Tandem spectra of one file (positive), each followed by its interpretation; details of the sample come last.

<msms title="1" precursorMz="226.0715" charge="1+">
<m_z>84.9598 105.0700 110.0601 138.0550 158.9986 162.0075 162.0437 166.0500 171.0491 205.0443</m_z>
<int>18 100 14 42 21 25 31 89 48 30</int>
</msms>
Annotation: C10H12NO5+; most likely C10H11NO5 as [M+H]+. No structure assigned. Observed at 2.6 min.
Fragment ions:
166.0500 C8H8NO3+ loss of C2H4O2
138.0550 C7H8NO2+ loss of C3H4O3
110.0601 C6H8NO+
105.0700 C8H9+
Structure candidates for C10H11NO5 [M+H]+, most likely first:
12% HDMBOA, COc1ccc2c(c1)OC(O)C(=O)N2OC
88% other

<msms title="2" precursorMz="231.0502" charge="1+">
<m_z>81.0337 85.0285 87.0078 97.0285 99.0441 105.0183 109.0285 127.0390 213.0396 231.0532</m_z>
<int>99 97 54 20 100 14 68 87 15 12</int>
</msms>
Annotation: The ion is C9H11O7+. Observed at 2.7 min.
Fragment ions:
213.0396 C9H9O6+ loss of H2O
127.0390 C6H7O3+
109.0285 C6H5O2+
105.0183 C3H5O4+
99.0441 C5H7O2+
97.0285 C5H5O2+
87.0078 C3H3O3+
85.0285 C4H5O2+
81.0337 C5H5O+

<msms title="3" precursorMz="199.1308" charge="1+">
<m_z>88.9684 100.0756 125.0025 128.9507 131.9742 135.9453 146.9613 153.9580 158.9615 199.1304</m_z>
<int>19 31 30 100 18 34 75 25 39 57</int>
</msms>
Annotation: No annotation. Observed at 2.8 min.

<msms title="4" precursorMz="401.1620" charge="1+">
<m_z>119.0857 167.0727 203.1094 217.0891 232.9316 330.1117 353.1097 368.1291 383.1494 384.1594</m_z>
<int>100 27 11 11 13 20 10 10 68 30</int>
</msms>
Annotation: Formula C20H21FN4O4 ([M+H]+), rings plus double bonds: 12. No structure assigned. Observed at 3.0 min.
Fragment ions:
384.1594 C20H21FN4O3+•
383.1494 C20H20FN4O3+ loss of H2O
368.1291 C19H17FN4O3+•
217.0891 C11H10FN4+
203.1094 C13H14FN+•
167.0727 C7H8FN4+
119.0857 C9H11+

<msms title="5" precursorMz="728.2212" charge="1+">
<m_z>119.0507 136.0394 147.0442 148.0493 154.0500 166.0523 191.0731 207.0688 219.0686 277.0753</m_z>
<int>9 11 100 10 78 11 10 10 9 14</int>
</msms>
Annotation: Not annotated. Observed at 3.3 min.

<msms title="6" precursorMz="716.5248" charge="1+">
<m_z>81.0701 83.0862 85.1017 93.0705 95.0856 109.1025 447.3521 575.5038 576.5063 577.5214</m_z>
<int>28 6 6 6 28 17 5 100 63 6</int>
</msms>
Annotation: phosphatidylethanolamine; PE 34:2; C39H74NO8P; [M+H]+. Observed at 3.3 min.
Fragment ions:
577.5214 C37H69O4+
575.5038 C37H67O4+
95.0856 C7H11+
93.0705 C7H9+
85.1017 C6H13+
83.0862 C6H11+
81.0701 C6H9+

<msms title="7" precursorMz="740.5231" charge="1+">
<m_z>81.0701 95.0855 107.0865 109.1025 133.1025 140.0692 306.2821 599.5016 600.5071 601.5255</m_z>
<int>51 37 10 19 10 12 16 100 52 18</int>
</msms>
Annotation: Lipid: PE 36:4 (C41H74NO8P, [M+H]+). Observed at 3.3 min.
Fragment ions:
599.5016 C39H67O4+
107.0865 C8H11+
95.0855 C7H11+
81.0701 C6H9+

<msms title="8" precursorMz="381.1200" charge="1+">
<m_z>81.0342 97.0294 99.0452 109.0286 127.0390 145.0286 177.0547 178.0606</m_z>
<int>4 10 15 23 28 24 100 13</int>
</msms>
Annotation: The ion is C18H21O9+. Likely class: Cinnamic acids and derivatives. Observed at 3.4 min.
Fragment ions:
177.0547 C10H9O3+
145.0286 C9H5O2+
127.0390 C6H7O3+
109.0286 C6H5O2+
97.0294 C5H5O2+
81.0342 C5H5O+
Structure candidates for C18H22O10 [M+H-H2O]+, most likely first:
9% COc1cc(C=CC(=O)OCC2OC(O)C(O)C(OC(C)=O)C2O)ccc1O (in silico)
5% COc1cc(C=CC(=O)OC2C(O)OC(CO)C(O)C2OC(C)=O)ccc1O
3% COc1cc(C=CC(=O)OCC2OC(O)C(O)C(O)C2OC(C)=O)ccc1O (in silico)
83% other

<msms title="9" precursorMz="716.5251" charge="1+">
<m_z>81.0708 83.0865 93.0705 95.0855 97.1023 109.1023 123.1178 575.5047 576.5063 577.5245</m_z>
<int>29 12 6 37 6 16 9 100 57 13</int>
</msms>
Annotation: [M+H]+ of PE 34:2, C39H74NO8P (rule-based lipid annotation). Observed at 3.4 min.
Fragment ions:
575.5047 C37H67O4+
123.1178 C9H15+
95.0855 C7H11+
93.0705 C7H9+
83.0865 C6H11+
81.0708 C6H9+

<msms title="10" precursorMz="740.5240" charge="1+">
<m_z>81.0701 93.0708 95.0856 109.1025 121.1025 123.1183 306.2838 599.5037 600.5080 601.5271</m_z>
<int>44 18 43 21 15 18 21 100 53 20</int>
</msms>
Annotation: phosphatidylethanolamine; PE 36:4; C41H74NO8P; [M+H]+. Observed at 3.4 min.
Fragment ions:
600.5080 C39H68O4+•
599.5037 C39H67O4+
95.0856 C7H11+
93.0708 C7H9+
81.0701 C6H9+

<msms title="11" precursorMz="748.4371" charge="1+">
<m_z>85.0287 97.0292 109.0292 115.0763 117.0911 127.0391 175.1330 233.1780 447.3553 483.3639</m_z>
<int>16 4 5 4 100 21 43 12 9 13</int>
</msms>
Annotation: Not annotated. Observed at 3.5 min.

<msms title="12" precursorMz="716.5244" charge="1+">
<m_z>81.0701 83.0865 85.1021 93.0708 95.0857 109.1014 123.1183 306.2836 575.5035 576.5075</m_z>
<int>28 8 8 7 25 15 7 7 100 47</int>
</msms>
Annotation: Fragments are those of a phosphatidylethanolamine. Mass fits PE 34:2, C39H74NO8P, as [M+H]+. Sum composition; the individual chains are not resolved. Observed at 3.5 min.
Fragment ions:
575.5035 C37H67O4+
109.1014 C8H13+
95.0857 C7H11+
93.0708 C7H9+
85.1021 C6H13+
83.0865 C6H11+
81.0701 C6H9+

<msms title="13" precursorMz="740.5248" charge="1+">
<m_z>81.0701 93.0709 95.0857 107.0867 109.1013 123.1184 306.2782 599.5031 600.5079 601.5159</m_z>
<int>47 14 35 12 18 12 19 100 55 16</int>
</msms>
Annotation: [M+H]+ of PE 36:4, C41H74NO8P (rule-based lipid annotation). Observed at 3.5 min.
Fragment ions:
601.5159 C39H69O4+
600.5079 C39H68O4+•
599.5031 C39H67O4+
306.2782 C20H36NO+
109.1013 C8H13+
95.0857 C7H11+
93.0709 C7H9+
81.0701 C6H9+

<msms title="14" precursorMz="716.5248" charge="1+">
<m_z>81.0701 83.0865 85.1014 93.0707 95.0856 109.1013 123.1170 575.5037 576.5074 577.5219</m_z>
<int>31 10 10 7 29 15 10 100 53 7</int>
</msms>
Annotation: Lipid: PE 34:2 (C39H74NO8P, [M+H]+). Observed at 3.6 min.
Fragment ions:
577.5219 C37H69O4+
575.5037 C37H67O4+
123.1170 C9H15+
109.1013 C8H13+
95.0856 C7H11+
93.0707 C7H9+
85.1014 C6H13+
83.0865 C6H11+
81.0701 C6H9+

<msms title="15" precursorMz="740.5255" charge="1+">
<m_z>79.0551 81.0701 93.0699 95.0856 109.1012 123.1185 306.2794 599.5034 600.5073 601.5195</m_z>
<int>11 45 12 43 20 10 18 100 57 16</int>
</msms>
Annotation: PE 36:4, C41H74NO8P, [M+H]+; phosphatidylethanolamine by its class-specific fragments. Observed at 3.6 min.
Fragment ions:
601.5195 C39H69O4+
599.5034 C39H67O4+
306.2794 C20H36NO+
109.1012 C8H13+
95.0856 C7H11+
93.0699 C7H9+
81.0701 C6H9+
79.0551 C6H7+

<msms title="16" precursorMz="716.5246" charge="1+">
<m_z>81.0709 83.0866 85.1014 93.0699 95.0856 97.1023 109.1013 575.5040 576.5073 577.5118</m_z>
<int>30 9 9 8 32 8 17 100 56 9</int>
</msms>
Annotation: Level 3: PE 34:2 | C39H74NO8P | [M+H]+. Observed at 3.7 min.
Fragment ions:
575.5040 C37H67O4+
109.1013 C8H13+
95.0856 C7H11+
93.0699 C7H9+
85.1014 C6H13+
81.0709 C6H9+

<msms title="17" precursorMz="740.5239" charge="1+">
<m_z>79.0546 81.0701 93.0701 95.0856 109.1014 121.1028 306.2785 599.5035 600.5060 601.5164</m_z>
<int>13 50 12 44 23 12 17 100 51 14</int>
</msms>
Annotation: PE 36:4, C41H74NO8P, [M+H]+; phosphatidylethanolamine by its class-specific fragments. Observed at 3.8 min.
Fragment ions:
601.5164 C39H69O4+
599.5035 C39H67O4+
306.2785 C20H36NO+
109.1014 C8H13+
95.0856 C7H11+
93.0701 C7H9+
81.0701 C6H9+
79.0546 C6H7+

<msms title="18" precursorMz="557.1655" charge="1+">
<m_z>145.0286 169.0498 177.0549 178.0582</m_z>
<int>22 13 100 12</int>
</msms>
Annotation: The ion is C28H29O12+. Observed at 3.8 min.
Fragment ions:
177.0549 C10H9O3+
169.0498 C8H9O4+
145.0286 C9H5O2+

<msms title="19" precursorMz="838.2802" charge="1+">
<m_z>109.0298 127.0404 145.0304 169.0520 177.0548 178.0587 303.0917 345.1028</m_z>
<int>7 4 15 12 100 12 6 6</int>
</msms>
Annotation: [M+NH4]+ of C38H44O20: Smiglaside C (Not validated), COc1cc(C=CC(=O)OCC2OC(CO)(OC3OC(COC(C)=O)C(OC(C)=O)C(O)C3OC(C)=O)C(OC(=O)C=Cc3ccc(O)c(OC)c3)C2O)ccc1O, or an isomer much like it. Likely class: Carboxylic acids and derivatives. Observed at 3.9 min.
Fragment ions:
345.1028 C11H21O12+
303.0917 C9H19O11+
177.0548 C10H9O3+
169.0520 C11H7NO+•
Structure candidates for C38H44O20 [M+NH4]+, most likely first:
34% Smiglaside C (Not validated), COc1cc(C=CC(=O)OCC2OC(CO)(OC3OC(COC(C)=O)C(OC(C)=O)C(O)C3OC(C)=O)C(OC(=O)C=Cc3ccc(O)c(OC)c3)C2O)ccc1O
3% COc1cc(C=CC(=O)OCC2OC(COC(C)=O)(OC3OC(COC(C)=O)C(O)C(O)C3O)C(OC(=O)C=Cc3ccc(O)c(OC)c3)C2OC(C)=O)ccc1O
63% other

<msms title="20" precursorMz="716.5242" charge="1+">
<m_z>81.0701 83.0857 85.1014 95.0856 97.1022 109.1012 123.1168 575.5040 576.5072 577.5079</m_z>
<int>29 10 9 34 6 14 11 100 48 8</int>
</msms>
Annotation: Lipid: PE 34:2 (C39H74NO8P, [M+H]+). Observed at 3.9 min.
Fragment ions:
575.5040 C37H67O4+
123.1168 C9H15+
109.1012 C8H13+
97.1022 C7H13+
95.0856 C7H11+
85.1014 C6H13+
83.0857 C6H11+
81.0701 C6H9+

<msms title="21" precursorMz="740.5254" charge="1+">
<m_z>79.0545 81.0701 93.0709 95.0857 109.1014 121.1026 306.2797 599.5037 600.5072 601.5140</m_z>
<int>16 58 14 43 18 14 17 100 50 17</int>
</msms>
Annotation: Lipid: PE 36:4 (C41H74NO8P, [M+H]+). Observed at 3.9 min.
Fragment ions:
599.5037 C39H67O4+
306.2797 C20H36NO+
109.1014 C8H13+
95.0857 C7H11+
93.0709 C7H9+
81.0701 C6H9+
79.0545 C6H7+

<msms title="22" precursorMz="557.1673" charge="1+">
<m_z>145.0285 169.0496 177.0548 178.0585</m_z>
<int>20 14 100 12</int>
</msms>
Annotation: The ion is C28H29O12+. Observed at 3.9 min.
Fragment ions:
177.0548 C10H9O3+
169.0496 C8H9O4+
145.0285 C9H5O2+

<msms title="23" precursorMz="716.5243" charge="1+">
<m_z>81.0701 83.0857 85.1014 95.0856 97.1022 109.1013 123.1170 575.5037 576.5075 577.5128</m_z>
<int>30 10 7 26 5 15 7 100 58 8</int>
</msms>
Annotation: Level 3: PE 34:2 | C39H74NO8P | [M+H]+. Observed at 4.0 min.
Fragment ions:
575.5037 C37H67O4+
123.1170 C9H15+
109.1013 C8H13+
97.1022 C7H13+
95.0856 C7H11+
85.1014 C6H13+
83.0857 C6H11+
81.0701 C6H9+

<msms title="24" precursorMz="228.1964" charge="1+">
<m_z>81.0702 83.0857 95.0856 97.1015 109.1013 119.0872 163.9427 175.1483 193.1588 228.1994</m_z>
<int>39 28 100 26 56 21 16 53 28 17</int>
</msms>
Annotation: The ion is C13H26NO2+. Observed at 4.0 min.
Fragment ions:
193.1588 C13H21O+ loss of H2O + NH3
175.1483 C13H19+ loss of 2 H2O + NH3
109.1013 C8H13+
97.1015 C7H13+
95.0856 C7H11+
83.0857 C6H11+
81.0702 C6H9+

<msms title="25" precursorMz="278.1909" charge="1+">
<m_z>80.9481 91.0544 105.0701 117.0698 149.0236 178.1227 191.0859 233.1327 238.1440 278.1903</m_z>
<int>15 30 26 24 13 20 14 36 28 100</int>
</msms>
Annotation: The ion is C20H24N+. Observed at 4.0 min.
Fragment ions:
278.1903 C20H24N+ precursor
233.1327 C18H17+ loss of C2H7N
191.0859 C15H11+ loss of C5H13N
117.0698 C9H9+
105.0701 C8H9+
91.0544 C7H7+

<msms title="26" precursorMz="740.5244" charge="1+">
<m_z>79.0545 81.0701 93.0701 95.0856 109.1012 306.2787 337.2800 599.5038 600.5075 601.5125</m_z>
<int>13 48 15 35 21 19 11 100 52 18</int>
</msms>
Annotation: Level 3: PE 36:4 | C41H74NO8P | [M+H]+. Observed at 4.0 min.
Fragment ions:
599.5038 C39H67O4+
306.2787 C20H36NO+
109.1012 C8H13+
95.0856 C7H11+
93.0701 C7H9+
81.0701 C6H9+
79.0545 C6H7+

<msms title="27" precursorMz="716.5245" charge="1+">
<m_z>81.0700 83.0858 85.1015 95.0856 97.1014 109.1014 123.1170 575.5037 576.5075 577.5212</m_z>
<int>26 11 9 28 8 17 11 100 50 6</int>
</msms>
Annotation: PE 34:2, C39H74NO8P, [M+H]+; phosphatidylethanolamine by its class-specific fragments. Sum composition; the individual chains are not resolved. Observed at 4.0 min.
Fragment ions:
577.5212 C37H69O4+
575.5037 C37H67O4+
123.1170 C9H15+
109.1014 C8H13+
97.1014 C7H13+
95.0856 C7H11+
85.1015 C6H13+
83.0858 C6H11+
81.0700 C6H9+

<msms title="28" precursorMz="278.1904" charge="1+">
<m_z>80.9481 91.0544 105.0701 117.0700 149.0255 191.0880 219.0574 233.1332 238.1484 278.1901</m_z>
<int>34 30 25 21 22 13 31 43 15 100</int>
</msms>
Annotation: The ion is C20H24N+. Observed at 4.1 min.
Fragment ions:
278.1901 C20H24N+ precursor
233.1332 C18H17+ loss of C2H7N
117.0700 C9H9+
105.0701 C8H9+
91.0544 C7H7+

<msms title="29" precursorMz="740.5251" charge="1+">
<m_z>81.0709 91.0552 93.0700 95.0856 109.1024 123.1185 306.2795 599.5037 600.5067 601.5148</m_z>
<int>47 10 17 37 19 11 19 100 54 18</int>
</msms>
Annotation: Level 3: PE 36:4 | C41H74NO8P | [M+H]+. Only the total of carbons and double bonds is known. Observed at 4.1 min.
Fragment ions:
599.5037 C39H67O4+
306.2795 C20H36NO+
95.0856 C7H11+
93.0700 C7H9+
91.0552 C7H7+
81.0709 C6H9+

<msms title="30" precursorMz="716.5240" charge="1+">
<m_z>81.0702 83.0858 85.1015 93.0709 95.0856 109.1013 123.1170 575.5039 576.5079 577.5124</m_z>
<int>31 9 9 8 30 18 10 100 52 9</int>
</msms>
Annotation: Lipid: PE 34:2 (C39H74NO8P, [M+H]+). Observed at 4.1 min.
Fragment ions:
575.5039 C37H67O4+
123.1170 C9H15+
109.1013 C8H13+
95.0856 C7H11+
85.1015 C6H13+
83.0858 C6H11+
81.0702 C6H9+

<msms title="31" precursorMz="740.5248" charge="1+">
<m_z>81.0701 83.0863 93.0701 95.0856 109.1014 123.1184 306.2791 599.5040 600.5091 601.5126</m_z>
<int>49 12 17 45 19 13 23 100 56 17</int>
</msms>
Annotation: [M+H]+ of PE 36:4, C41H74NO8P (rule-based lipid annotation). Observed at 4.2 min.
Fragment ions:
600.5091 C35H71NO4P+
599.5040 C39H67O4+
306.2791 C20H36NO+
109.1014 C8H13+
95.0856 C7H11+
93.0701 C7H9+
83.0863 C6H11+
81.0701 C6H9+

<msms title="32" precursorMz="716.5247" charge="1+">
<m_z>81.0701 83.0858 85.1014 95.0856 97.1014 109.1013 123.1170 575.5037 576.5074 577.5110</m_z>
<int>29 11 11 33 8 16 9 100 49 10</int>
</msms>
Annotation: Level 3: PE 34:2 | C39H74NO8P | [M+H]+. Only the total of carbons and double bonds is known. Observed at 4.2 min.
Fragment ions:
575.5037 C37H67O4+
123.1170 C9H15+
109.1013 C8H13+
97.1014 C7H13+
95.0856 C7H11+
85.1014 C6H13+
83.0858 C6H11+
81.0701 C6H9+

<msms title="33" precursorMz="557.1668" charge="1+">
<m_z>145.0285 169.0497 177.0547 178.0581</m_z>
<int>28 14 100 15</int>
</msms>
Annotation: The ion is C28H29O12+. Observed at 4.3 min.
Fragment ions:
177.0547 C10H9O3+
169.0497 C8H9O4+
145.0285 C9H5O2+

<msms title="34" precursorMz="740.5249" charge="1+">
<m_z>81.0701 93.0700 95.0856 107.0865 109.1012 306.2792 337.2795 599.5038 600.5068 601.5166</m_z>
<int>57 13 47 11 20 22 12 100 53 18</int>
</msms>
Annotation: [M+H]+ of PE 36:4, C41H74NO8P (rule-based lipid annotation). Sum composition; the individual chains are not resolved. Observed at 4.3 min.
Fragment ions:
601.5166 C39H69O4+
599.5038 C39H67O4+
306.2792 C20H36NO+
109.1012 C8H13+
107.0865 C8H11+
95.0856 C7H11+
93.0700 C7H9+
81.0701 C6H9+

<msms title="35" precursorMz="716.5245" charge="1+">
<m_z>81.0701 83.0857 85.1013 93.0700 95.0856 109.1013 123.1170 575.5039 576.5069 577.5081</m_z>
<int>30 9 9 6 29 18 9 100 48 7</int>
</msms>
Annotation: Fragments are those of a phosphatidylethanolamine. Mass fits PE 34:2, C39H74NO8P, as [M+H]+. Observed at 4.3 min.
Fragment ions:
575.5039 C37H67O4+
123.1170 C9H15+
109.1013 C8H13+
95.0856 C7H11+
93.0700 C7H9+
85.1013 C6H13+
83.0857 C6H11+
81.0701 C6H9+

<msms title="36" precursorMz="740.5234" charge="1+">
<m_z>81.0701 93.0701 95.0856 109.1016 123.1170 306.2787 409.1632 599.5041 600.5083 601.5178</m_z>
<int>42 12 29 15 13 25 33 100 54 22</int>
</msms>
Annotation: PE 36:4, C41H74NO8P, [M+H]+; phosphatidylethanolamine by its class-specific fragments. Observed at 4.4 min.
Fragment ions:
601.5178 C39H69O4+
600.5083 C35H71NO4P+
599.5041 C39H67O4+
306.2787 C20H36NO+
123.1170 C9H15+
109.1016 C8H13+
95.0856 C7H11+
93.0701 C7H9+
81.0701 C6H9+

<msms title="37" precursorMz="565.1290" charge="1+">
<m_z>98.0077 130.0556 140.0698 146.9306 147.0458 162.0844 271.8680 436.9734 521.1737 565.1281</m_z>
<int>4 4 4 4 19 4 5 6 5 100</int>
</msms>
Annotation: Unassigned. Observed at 4.5 min.

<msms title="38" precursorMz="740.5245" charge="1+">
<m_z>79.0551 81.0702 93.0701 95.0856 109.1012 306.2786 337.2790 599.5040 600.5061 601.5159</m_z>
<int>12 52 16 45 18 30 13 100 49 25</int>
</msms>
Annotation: [M+H]+ of PE 36:4, C41H74NO8P (rule-based lipid annotation). Observed at 4.5 min.
Fragment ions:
601.5159 C39H69O4+
599.5040 C39H67O4+
306.2786 C20H36NO+
109.1012 C8H13+
95.0856 C7H11+
93.0701 C7H9+
81.0702 C6H9+
79.0551 C6H7+

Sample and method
Species: Zea mays with Bacillus subtilis
MS platform: Q-Exactive
Preparation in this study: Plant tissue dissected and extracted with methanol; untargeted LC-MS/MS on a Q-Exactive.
Treatment: Bacillus subtilis inoculation
Material: corn plant tissue
Extract: methanol
Dataset: Corn-Bacillus Interaction V
Tags: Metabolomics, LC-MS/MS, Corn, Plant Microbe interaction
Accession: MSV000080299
